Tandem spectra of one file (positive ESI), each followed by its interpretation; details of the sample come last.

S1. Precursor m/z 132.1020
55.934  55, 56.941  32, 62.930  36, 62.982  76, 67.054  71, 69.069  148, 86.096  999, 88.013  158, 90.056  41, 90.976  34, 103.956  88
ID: Likely formula C6H13NO2 ([M+H]+, ion C6H14NO2+). Class: Carboxylic acids and derivatives. (p = 0.96). Observed at 1.1 min.
Possible structures for C6H13NO2 [M+H]+ (probability): Leucine, CC(C)CC(N)C(=O)O: 0.46; Isoleucine, CCC(C)C(N)C(=O)O: 0.04; none of these: 0.50
Peak assignments: 86.096 = C5H12N+ (loss of CH2O2); 69.069 = C5H9+ (loss of CH5NO2); 67.054 = C5H7+ (loss of CH7NO2)

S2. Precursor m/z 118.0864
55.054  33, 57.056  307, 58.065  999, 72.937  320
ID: Composition C5H12NO2+; not identified further. (p = 1.00). Observed at 1.1 min.
Peak assignments: 58.065 = C3H8N+ (loss of C2H4O2)

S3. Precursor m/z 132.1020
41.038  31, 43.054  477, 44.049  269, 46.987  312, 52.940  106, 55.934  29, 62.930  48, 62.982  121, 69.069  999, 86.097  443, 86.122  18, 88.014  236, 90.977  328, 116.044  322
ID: Likely formula C6H13NO2 ([M+H]+, ion C6H14NO2+). (p = 0.96). Observed at 1.4 min.
Possible structures for C6H13NO2 [M+H]+ (probability): Leucine, CC(C)CC(N)C(=O)O: 0.30; Isoleucine, CCC(C)C(N)C(=O)O: 0.10; none of these: 0.60
Peak assignments: 86.097 = C5H12N+ (loss of CH2O2); 69.069 = C5H9+ (loss of CH5NO2); 44.049 = C2H6N+ (loss of C4H8O2); 43.054 = C3H7+ (loss of C3H7NO2)

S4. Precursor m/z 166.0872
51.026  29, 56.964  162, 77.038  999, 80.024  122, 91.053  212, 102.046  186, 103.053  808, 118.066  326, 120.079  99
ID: Neutral formula C9H11NO2 ([M+H]+); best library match Phenylalanine, SMILES NC(Cc1ccccc1)C(=O)O. Compound class: Organic acids and derivatives > Carboxylic acids and derivatives. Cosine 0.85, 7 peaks. Observed at 1.5 min.
Peak assignments: 103.053 = C8H7+ (loss of CH5NO2); 102.046 = C8H6+•; 91.053 = C7H7+ benzyl/tropylium; 77.038 = C6H5+ phenyl

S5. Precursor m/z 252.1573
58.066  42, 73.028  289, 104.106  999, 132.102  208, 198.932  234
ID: Composition C12H23NNaO3+; not identified further. Another ion of the same compound would help confirm this. (p = 0.90). Observed at 4.2 min.
Peak assignments: 132.102 = C6H14NO2+ (loss of C6H9NaO); 104.106 = C5H14NO+ (loss of C7H9NaO2); 73.028 = C3H5O2+ (loss of C9H18NNaO); 58.066 = C3H8N+ (loss of C9H15NaO3)

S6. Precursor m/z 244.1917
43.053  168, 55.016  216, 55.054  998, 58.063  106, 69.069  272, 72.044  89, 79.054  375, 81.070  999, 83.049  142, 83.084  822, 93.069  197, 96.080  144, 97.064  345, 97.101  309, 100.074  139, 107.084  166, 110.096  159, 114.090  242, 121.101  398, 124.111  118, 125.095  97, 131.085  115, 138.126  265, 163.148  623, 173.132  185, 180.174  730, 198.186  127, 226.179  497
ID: Likely formula C13H25NO3 ([M+H]+, ion C13H26NO3+). Class: Fatty Acyls. (p = 0.99). Observed at 4.7 min.
Possible structures for C13H25NO3 [M+H]+ (probability): 13-amino-13-oxotridecanoic acid, NC(=O)CCCCCCCCCCCC(=O)O (in silico): 0.20; none of these: 0.80
Peak assignments: 226.179 = C13H24NO2+ (loss of H2O); 180.174 = C12H22N+ (loss of CH2O2 + H2O); 173.132 = C13H17+ (loss of H9NO3); 163.148 = C12H19+ (loss of CH7NO3); 131.085 = C10H11+ (loss of C3H15NO3); 125.095 = C8H13O+ (loss of C5H13NO2); 124.111 = C8H14N+ (loss of C5H12O3); 121.101 = C9H13+ (loss of C4H13NO3); 114.090 = C6H12NO+ (loss of C7H14O2); 110.096 = C7H12N+ (loss of C6H14O3); 107.084 = C8H11+ (loss of C5H15NO3); 100.074 = C5H10NO+ (loss of C8H16O2); 97.101 = C7H13+ (loss of C6H13NO3); 97.064 = C6H9O+ (loss of C7H17NO2); 96.080 = C6H10N+ (loss of C7H16O3); 93.069 = C7H9+ (loss of C6H17NO3); 83.084 = C6H11+ (loss of C7H15NO3); 83.049 = C5H7O+ (loss of C8H19NO2); 81.070 = C6H9+ (loss of C7H17NO3); 79.054 = C6H7+ (loss of C7H19NO3); 72.044 = C3H6NO+ (loss of C10H20O2); 69.069 = C5H9+ (loss of C8H17NO3); 55.054 = C4H7+ (loss of C9H19NO3); 43.053 = C3H7+

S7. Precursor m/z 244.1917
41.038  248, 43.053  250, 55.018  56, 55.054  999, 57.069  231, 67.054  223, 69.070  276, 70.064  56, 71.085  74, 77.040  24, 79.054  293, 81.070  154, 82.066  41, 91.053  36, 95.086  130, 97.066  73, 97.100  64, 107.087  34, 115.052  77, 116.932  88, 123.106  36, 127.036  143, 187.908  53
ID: Composition C13H26NO3+; not identified further. (p = 1.00). Observed at 4.7 min.
Peak assignments: 97.100 = C7H13+ (loss of C6H13NO3); 95.086 = C7H11+ (loss of C6H15NO3); 82.066 = C5H8N+ (loss of C8H18O3); 81.070 = C6H9+ (loss of C7H17NO3); 79.054 = C6H7+ (loss of C7H19NO3); 71.085 = C5H11+ (loss of C8H15NO3); 69.070 = C5H9+ (loss of C8H17NO3); 67.054 = C5H7+ (loss of C8H19NO3); 57.069 = C4H9+ (loss of C9H17NO3); 55.054 = C4H7+ (loss of C9H19NO3); 55.018 = C3H3O+ (loss of C10H23NO2); 43.053 = C3H7+; 41.038 = C3H5+

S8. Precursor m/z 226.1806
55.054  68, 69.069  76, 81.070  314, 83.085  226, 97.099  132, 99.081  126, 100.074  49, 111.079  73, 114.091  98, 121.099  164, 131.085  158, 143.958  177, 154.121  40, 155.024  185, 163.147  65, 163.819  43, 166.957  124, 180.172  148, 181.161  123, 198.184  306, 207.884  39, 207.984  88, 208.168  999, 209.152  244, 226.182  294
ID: Composition C13H24NO2+; not identified further. (p = 0.99). Observed at 4.7 min.
Peak assignments: 208.168 = C13H22NO+ (loss of H2O); 198.184 = C12H24NO+ (loss of CO); 163.147 = C12H19+ (loss of CH5NO2); 154.121 = C9H16NO+ (loss of C4H8O); 131.085 = C10H11+ (loss of C3H13NO2); 114.091 = C6H12NO+ (loss of C7H12O); 99.081 = C6H11O+ (loss of C7H13NO); 83.085 = C6H11+ (loss of C7H13NO2); 81.070 = C6H9+ (loss of C7H15NO2); 69.069 = C5H9+ (loss of C8H15NO2); 55.054 = C4H7+ (loss of C9H17NO2)

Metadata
MS platform: 6545 Q-TOF LC/MS
Sample: run type: blank
Study: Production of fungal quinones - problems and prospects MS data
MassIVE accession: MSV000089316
